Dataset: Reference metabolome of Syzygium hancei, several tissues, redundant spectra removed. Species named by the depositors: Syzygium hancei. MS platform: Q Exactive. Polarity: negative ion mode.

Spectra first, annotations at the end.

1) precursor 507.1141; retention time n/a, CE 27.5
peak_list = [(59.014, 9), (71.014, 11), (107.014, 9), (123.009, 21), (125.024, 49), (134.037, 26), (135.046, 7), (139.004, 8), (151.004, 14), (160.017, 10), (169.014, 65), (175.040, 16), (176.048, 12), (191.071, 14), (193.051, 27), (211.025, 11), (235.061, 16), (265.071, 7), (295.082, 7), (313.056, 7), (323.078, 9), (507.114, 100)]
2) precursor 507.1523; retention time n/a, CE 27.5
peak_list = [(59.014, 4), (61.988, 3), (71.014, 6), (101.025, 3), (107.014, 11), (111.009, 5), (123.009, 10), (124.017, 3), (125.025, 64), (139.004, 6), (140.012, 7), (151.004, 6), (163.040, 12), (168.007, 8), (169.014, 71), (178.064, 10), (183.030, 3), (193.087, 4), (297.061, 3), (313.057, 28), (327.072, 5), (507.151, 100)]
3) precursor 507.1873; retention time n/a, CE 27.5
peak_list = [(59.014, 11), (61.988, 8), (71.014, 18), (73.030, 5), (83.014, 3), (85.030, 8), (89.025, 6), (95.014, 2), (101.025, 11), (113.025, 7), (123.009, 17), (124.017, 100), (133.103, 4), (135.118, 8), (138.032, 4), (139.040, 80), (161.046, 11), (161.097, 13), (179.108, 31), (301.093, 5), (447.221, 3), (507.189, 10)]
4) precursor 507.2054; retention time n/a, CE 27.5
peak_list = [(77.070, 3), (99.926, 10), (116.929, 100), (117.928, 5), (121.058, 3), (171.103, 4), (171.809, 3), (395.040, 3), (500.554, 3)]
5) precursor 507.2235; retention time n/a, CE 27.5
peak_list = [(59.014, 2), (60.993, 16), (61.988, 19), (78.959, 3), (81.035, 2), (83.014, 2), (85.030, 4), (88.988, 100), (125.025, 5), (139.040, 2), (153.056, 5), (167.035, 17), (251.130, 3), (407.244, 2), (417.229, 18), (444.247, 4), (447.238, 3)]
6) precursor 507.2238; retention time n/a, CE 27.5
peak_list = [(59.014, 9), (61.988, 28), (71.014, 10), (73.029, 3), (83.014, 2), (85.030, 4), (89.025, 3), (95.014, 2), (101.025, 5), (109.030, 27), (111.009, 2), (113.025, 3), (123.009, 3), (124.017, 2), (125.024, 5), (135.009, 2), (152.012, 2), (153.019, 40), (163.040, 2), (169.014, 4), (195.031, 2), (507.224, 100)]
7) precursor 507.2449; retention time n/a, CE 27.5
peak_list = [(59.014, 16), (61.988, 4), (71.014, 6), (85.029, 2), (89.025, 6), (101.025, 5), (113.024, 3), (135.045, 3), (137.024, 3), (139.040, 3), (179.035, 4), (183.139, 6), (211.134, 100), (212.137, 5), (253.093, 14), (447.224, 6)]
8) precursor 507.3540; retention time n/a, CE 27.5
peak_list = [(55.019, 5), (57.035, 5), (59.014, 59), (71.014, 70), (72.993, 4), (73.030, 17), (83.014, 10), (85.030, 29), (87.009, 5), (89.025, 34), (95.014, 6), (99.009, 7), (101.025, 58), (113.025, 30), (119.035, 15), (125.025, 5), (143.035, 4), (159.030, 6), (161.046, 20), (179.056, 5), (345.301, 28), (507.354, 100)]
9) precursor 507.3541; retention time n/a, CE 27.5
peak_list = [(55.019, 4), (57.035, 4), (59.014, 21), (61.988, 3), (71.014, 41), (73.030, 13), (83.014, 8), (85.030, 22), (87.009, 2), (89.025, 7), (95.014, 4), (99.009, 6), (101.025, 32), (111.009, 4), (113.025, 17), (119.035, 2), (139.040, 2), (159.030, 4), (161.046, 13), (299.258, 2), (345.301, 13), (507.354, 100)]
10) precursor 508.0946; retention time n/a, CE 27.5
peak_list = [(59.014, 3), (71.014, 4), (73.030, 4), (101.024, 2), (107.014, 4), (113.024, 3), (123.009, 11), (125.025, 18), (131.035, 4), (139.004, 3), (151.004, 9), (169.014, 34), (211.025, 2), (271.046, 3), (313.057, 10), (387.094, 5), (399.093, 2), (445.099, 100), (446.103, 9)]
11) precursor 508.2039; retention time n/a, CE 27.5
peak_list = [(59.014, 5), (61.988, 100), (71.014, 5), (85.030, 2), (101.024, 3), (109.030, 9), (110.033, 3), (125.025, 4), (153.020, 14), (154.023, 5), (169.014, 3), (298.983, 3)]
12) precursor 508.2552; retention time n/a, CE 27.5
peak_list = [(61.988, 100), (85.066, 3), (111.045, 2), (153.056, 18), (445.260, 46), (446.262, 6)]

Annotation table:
1 (507.1141): Ion C23H23O13-, likely [M-H]- of C23H24O13; structure open.
Peak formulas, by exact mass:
- 59.014: C2H3O2-
- 71.014: C3H3O2-
- 125.024: C6H5O3-
- 134.037: C8H6O2-•
- 135.046: C8H7O2-
- 169.014: C7H5O5-
- 175.040: C10H7O3-
- 176.048: C10H8O3-•
- 191.071: C11H11O3-
- 193.051: C10H9O4-
- 211.025: C9H7O6-
- 235.061: C12H11O5-
- 295.082: C14H15O7-
- 323.078: C15H15O8-
- 507.114: C23H23O13- (precursor)
2 (507.1523): Ion C24H27O12-, likely [M-H]- of C24H28O12; structure open. Class: Organooxygen compounds.
Structure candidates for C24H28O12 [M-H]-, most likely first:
- COc1cc(CCC(C)=O)ccc1OC1OC(COC(=O)c2cc(O)c(O)c(O)c2)C(O)C(O)C1O (in silico): 13%
- not listed: 87%
Peak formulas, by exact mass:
- 59.014: C2H3O2-
- 71.014: C3H3O2-
- 111.009: C5H3O3-
- 125.025: C6H5O3-
- 163.040: C9H7O3-
- 168.007: C7H4O5-•
- 169.014: C7H5O5-
- 178.064: C10H10O3-•
- 183.030: C8H7O5-
- 193.087: C11H13O3-
- 313.057: C13H13O9-
- 327.072: C14H15O9-
- 507.151: C24H27O12- (precursor)
3 (507.1873): Ion formula probably C25H31O11-.
Peak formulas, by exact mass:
- 59.014: C2H3O2-
- 71.014: C3H3O2-
- 73.030: C3H5O2-
- 85.030: C4H5O2-
- 89.025: C3H5O3-
- 101.025: C4H5O3-
- 113.025: C5H5O3-
- 124.017: C6H4O3-•
- 135.118: C10H15-
- 139.040: C7H7O3-
- 161.046: C6H9O5-
- 161.097: C11H13O-
- 179.108: C11H15O2-
- 301.093: C13H17O8-
- 507.189: C25H31O11- (precursor)
4 (507.2054): Unknown.
5 (507.2235): Composition C26H35O10-; not identified further.
Peak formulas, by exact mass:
- 60.993: CHO3-
- 88.988: C2HO4-
- 125.025: C6H5O3-
- 153.056: C8H9O3-
- 167.035: C8H7O4-
- 417.229: C24H33O6-
6 (507.2238): Composition C26H35O10-; not identified further.
Peak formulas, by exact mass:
- 59.014: C2H3O2-
- 71.014: C3H3O2-
- 73.029: C3H5O2-
- 83.014: C4H3O2-
- 85.030: C4H5O2-
- 89.025: C3H5O3-
- 95.014: C5H3O2-
- 101.025: C4H5O3-
- 109.030: C6H5O2-
- 111.009: C5H3O3-
- 113.025: C5H5O3-
- 125.024: C6H5O3-
- 153.019: C7H5O4-
- 163.040: C9H7O3-
- 169.014: C7H5O5-
- 195.031: C9H7O5-
- 507.224: C26H35O10- (precursor)
7 (507.2449): Composition C23H39O12-; not identified further.
Peak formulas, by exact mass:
- 59.014: C2H3O2-
- 71.014: C3H3O2-
- 89.025: C3H5O3-
- 101.025: C4H5O3-
- 183.139: C11H19O2-
- 211.134: C12H19O3-
- 253.093: C9H17O8-
- 447.224: C21H35O10-
8 (507.3540): Composition C26H51O9-; not identified further.
Peak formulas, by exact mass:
- 55.019: C3H3O-
- 57.035: C3H5O-
- 59.014: C2H3O2-
- 71.014: C3H3O2-
- 72.993: C2HO3-
- 73.030: C3H5O2-
- 83.014: C4H3O2-
- 85.030: C4H5O2-
- 87.009: C3H3O3-
- 89.025: C3H5O3-
- 95.014: C5H3O2-
- 99.009: C4H3O3-
- 101.025: C4H5O3-
- 113.025: C5H5O3-
- 119.035: C4H7O4-
- 125.025: C6H5O3-
- 143.035: C6H7O4-
- 159.030: C6H7O5-
- 161.046: C6H9O5-
- 179.056: C6H11O6-
- 345.301: C20H41O4-
- 507.354: C26H51O9- (precursor)
9 (507.3541): Composition C26H51O9-; not identified further.
Peak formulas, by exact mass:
- 55.019: C3H3O-
- 57.035: C3H5O-
- 59.014: C2H3O2-
- 71.014: C3H3O2-
- 73.030: C3H5O2-
- 83.014: C4H3O2-
- 85.030: C4H5O2-
- 87.009: C3H3O3-
- 89.025: C3H5O3-
- 95.014: C5H3O2-
- 99.009: C4H3O3-
- 101.025: C4H5O3-
- 111.009: C5H3O3-
- 113.025: C5H5O3-
- 119.035: C4H7O4-
- 139.040: C7H7O3-
- 159.030: C6H7O5-
- 161.046: C6H9O5-
- 345.301: C20H41O4-
- 507.354: C26H51O9- (precursor)
10 (508.0946): Level 4: C18H23NO16 | [M-H]-.
Peak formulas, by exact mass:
- 71.014: C3H3O2-
- 125.025: C6H5O3-
- 169.014: C7H5O5-
- 313.057: C13H13O9-
- 387.094: C16H19O11-
11 (508.2039): Precursor ion composition C21H34NO13-; no structure assigned.
Peak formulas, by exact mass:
- 59.014: C2H3O2-
- 71.014: C3H3O2-
- 109.030: C6H5O2-
- 153.020: C7H5O4-
12 (508.2552): Ion formula probably C26H38NO9-.
Peak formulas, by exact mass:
- 153.056: C8H9O3-
